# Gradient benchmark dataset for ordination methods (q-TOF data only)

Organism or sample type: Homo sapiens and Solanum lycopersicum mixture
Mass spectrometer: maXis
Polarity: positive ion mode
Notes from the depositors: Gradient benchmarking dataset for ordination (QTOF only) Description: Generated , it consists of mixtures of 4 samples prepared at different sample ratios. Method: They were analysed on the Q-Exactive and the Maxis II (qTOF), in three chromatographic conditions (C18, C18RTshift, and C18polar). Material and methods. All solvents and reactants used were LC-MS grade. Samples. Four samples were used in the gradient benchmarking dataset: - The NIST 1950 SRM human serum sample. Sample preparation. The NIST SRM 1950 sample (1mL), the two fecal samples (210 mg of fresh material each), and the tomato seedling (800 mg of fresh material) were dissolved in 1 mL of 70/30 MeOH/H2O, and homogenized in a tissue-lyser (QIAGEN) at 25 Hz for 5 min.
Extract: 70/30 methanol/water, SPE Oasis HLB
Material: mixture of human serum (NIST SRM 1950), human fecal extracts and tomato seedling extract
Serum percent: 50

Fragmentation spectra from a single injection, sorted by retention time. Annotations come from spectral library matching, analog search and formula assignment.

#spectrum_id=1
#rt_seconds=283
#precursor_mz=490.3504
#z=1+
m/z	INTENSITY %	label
121.065	5	C8H9O+
161.095	5	C11H13O+
161.133	9	C12H17+
165.092	5	C10H13O2+
178.123	5	C11H16NO+
255.210	36	C19H27+
256.214	7
271.205	6	C19H27O+
273.220	44	C19H29O+
274.224	10
383.294	31	C26H39O2+
384.296	8
401.304	4
412.320	33	C27H42NO2+
413.323	9
428.314	9	C27H42NO3+
430.331	100	C27H44NO3+
431.335	30
432.342	5
472.342	15	C29H46NO4+
473.346	4
490.352	42	C29H48NO5+ precursor
ID: Likely formula C29H47NO5 ([M+H]+, ion C29H48NO5+). Class: Steroids and steroid derivatives. Confidence 0.94.
Structure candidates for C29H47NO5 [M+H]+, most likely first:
CC(=O)OC1CC(CO)CNC12OC1CC3C4CCC5CC(O)CCC5(C)C4CCC3(C)C1C2C (in silico): 0.15
CC(=O)OC1CCC2(C)C(CCC3C2CCC2(C)C3CC3OC4(NCC(CO)CC4O)C(C)C32)C1 (in silico): 0.03
other: 0.82

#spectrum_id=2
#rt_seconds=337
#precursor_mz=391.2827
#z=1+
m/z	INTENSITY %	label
107.085	18	C8H11+
119.087	15
121.101	12	C9H13+
131.085	10	C10H11+
133.100	14	C10H13+
145.102	25	C11H13+
147.116	25	C11H15+
149.132	11	C11H17+
159.116	25	C12H15+
161.131	14
185.132	11	C14H17+
199.147	24	C15H19+
201.163	27	C15H21+
213.163	19	C16H21+
215.179	100	C16H23+
216.182	16
225.164	10
309.257	32	C23H33+
327.268	49	C23H35O+
328.270	13
337.253	12	C24H33O+
355.262	25	C24H35O2+
ID: [M+H]+, C24H38O4, CC(CCC(=O)O)C1CCC2C3CCC4CC(O)CCC4(C)C3CC(=O)C12C, 12-Ketolithocholic acid [level 2]. (Steroids and steroid derivatives)

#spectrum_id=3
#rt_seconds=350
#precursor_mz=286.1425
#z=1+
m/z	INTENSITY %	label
115.054	23	C9H7+
117.070	2	C9H9+
135.044	26	C8H7O2+
136.047	3
143.049	22	C10H7O+
144.052	4
151.096	4
159.045	4
171.044	23	C11H7O2+
172.049	3
173.060	10	C11H9O2+ (piece *C=CC=Cc1ccc2c(c1)OCO2)
201.054	100	C12H9O3+ (piece *C(=O)C=CC=Cc1ccc2c(c1)OCO2)
202.058	11
286.143	7	C17H20NO3+ precursor
ID: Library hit: Piperine; C17H19NO3; [M+H]+; O=C(C=CC=Cc1ccc2c(c1)OCO2)N1CCCCC1. (Alkaloids and derivatives)

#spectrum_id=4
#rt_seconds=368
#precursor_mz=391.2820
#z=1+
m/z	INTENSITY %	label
107.085	11	C8H11+
119.085	9	C9H11+
133.101	14	C10H13+
145.101	61	C11H13+
147.116	19	C11H15+
149.132	23	C11H17+
159.117	16	C12H15+
161.131	9	C12H17+
185.132	12	C14H17+
187.148	10	C14H19+
199.148	32	C15H19+
201.163	22	C15H21+
213.163	24	C16H21+
215.179	26	C16H23+
227.179	16	C17H23+
245.154	10	C16H21O2+
309.257	100	C23H33+
310.261	24
319.241	9	C24H31+
337.253	24	C24H33O+
355.262	44	C24H35O2+
356.265	12
ID: C24H38O4, seen as [M+H]+. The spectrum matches 12-Ketolithocholic acid, CC12CCC(O)CC1CCC1C2CC(=O)C2(C)C(C(C)CCC(=O)O)CCC12 (MSI level 2). Class: Lipids and lipid-like molecules > Steroids and steroid derivatives.

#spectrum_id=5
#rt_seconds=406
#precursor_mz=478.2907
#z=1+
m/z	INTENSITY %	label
104.106	7
105.075	8
107.083	7
121.099	7
149.096	7	C10H13O+
149.126	8
151.076	8	C9H11O2+
161.132	7	C12H17+
165.091	26	C10H13O2+
166.098	7
184.073	25	C5H15NO4P+
240.101	28	C15H14NO2+
306.282	13
319.198	7
337.206	27
337.275	100
338.276	14
413.238	17
431.247	27
432.256	7
449.257	14
467.270	7
ID: The ion is C23H45NO7P+. Class: Glycerophospholipids. Confidence 0.93.

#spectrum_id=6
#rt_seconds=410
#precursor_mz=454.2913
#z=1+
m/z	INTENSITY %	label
95.087	4
109.100	4	C8H13+
123.118	3
239.237	6	C16H31O+
257.248	13	C16H33O2+
258.254	3
282.279	7	C18H36NO+
313.273	100	C19H37O3+
314.277	19
315.277	2
357.280	3
415.282	7	C19H44O7P+
ID: Lipid: LPE 16:0 (C21H44NO7P, [M+H]+).

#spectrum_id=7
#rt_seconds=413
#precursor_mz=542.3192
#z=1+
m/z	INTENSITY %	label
86.095	4
104.107	35	C5H14NO+
146.981	19	C2H5NaO4P+
184.073	45
337.206	3
337.274	16	C21H37O3+
338.278	4
473.206	2
483.248	100	C23H41NaO7P+
484.253	24
485.256	3
502.328	3
503.336	2
542.319	10	C26H50NNaO7P+ precursor
ID: Likely formula C26H50NO7P ([M+Na]+, ion C26H50NNaO7P+). Class: Glycerophospholipids. Confidence 0.98.

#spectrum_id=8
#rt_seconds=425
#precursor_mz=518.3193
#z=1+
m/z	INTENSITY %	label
86.096	4	C5H12N+
104.107	14	C5H14NO+
125.000	7
146.982	38	C2H5NaO4P+
184.074	100
185.078	3
239.241	2
240.101	3
257.249	2
313.275	43
314.277	11
337.271	3
459.249	18	C21H41NaO7P+
460.252	5
502.333	2
518.324	5	C24H50NNaO7P+ precursor
ID: The ion is C24H50NNaO7P+. Class: Glycerophospholipids. Confidence 1.00.

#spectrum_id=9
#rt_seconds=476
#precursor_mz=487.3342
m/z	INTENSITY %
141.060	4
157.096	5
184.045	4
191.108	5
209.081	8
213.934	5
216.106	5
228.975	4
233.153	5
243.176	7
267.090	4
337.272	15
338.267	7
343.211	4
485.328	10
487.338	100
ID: Not annotated.

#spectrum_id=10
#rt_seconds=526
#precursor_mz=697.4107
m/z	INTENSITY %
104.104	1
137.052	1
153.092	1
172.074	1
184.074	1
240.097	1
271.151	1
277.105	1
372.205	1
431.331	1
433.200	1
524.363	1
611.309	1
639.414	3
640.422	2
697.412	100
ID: No annotation.

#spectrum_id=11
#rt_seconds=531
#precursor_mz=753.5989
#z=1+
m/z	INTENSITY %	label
135.117	8	C10H15+
149.132	13	C11H17+
163.148	10	C12H19+
177.164	7	C13H21+
181.122	5	C11H17O2+
189.164	4
191.179	4
195.138	13	C12H19O2+
203.179	4	C15H23+
205.159	4	C14H21O+
209.154	7	C13H21O2+
223.169	5	C14H23O2+
235.169	4	C15H23O2+
245.226	5	C18H29+
249.184	10	C16H25O2+
263.200	9	C17H27O2+
277.216	4
323.273	13	C24H35+
341.284	16	C24H37O+
342.286	5
359.294	100	C24H39O2+
360.297	27
ID: The ion is C48H81O6+. Class: Steroids and steroid derivatives. Confidence 1.00.

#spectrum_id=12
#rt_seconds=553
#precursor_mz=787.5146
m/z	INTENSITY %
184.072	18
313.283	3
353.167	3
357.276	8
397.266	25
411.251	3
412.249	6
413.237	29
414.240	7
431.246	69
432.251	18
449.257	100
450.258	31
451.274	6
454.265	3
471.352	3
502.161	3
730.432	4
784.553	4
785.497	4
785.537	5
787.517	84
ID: No confident match or formula.
